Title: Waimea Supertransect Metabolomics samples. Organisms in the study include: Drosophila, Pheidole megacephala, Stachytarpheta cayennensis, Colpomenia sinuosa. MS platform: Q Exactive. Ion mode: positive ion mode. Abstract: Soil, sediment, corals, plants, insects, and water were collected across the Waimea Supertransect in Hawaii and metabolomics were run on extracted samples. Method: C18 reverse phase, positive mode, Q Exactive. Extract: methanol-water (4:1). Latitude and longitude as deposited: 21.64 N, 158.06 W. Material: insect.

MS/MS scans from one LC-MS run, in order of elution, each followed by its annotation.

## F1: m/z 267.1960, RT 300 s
- Top [>50%]: 81.0706 [C6H9+],101.0603 [C5H9O2+],165.1277 [C11H17O+]
- High [20-50%]: 91.0550 [C7H7+],95.0862 [C7H11+],111.0446 [C6H7O2+],137.1327 [C10H17+],220.9068,249.1853 [C16H25O2+ (H2O lost)],267.1959 [C16H27O3+ (precursor)]
Which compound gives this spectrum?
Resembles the [M+H-H2O]+ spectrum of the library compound (CC(=O)CCCCC(=O)CCCCC(=O)O, m/z 211.1329); the precursor differs by +C4H8. That gives C16H27O3+. The link is tentative.

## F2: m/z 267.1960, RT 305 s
- Top [>50%]: 99.0811 [C6H11O+],151.1120 [C10H15O+],267.1959 [C16H27O3+ (precursor)]
- High [20-50%]: 87.0448 [C4H7O2+],115.0396 [C5H7O3+],133.1015 [C10H13+]
- Mid [5-20%]: 81.0706 [C6H9+],95.0861 [C7H11+],207.1745 [C14H23O+ (C2H4O2 lost)],249.1854 [C16H25O2+ (H2O lost)]
What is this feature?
Composition C16H27O3+; not identified further.

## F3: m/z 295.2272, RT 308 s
- Top [>50%]: 99.0811 [C6H11O+],145.1015 [C11H13+],161.1329 [C12H17+],163.1121 [C11H15O+]
- High [20-50%]: 81.0707 [C6H9+],121.1017 [C9H13+],151.1120 [C10H15O+],241.1947,259.2063 [C18H27O+ (2 H2O lost)],277.2160
What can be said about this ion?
Composition C18H31O3+; not identified further.

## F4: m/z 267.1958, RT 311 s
- Top [>50%]: 85.0655 [C5H9O+],239.2010 [C15H27O2+ (CO lost)],267.1958 [C16H27O3+ (precursor)]
- High [20-50%]: 121.1016 [C9H13+],167.1434 [C11H19O+],203.1798 [C15H23+ (CH2O2 + H2O lost)]
- Mid [5-20%]: 93.0707 [C7H9+],95.0862 [C7H11+],147.1173 [C11H15+],220.9061
Best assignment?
Composition C16H27O3+; not identified further.

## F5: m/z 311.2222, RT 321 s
- Top [>50%]: 133.1015 [C10H13+]
- High [20-50%]: 91.0549 [C7H7+],99.0811 [C6H11O+],159.1169 [C12H15+],177.1277 [C12H17O+],229.1954 [C17H25+ (CH6O4 lost)],275.2014 [C18H27O2+ (2 H2O lost)],293.2115 [C18H29O3+ (H2O lost)]
- Mid [5-20%]: 93.0705 [C7H9+],131.0858 [C10H11+]
Identity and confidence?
Composition C18H31O4+; not identified further.
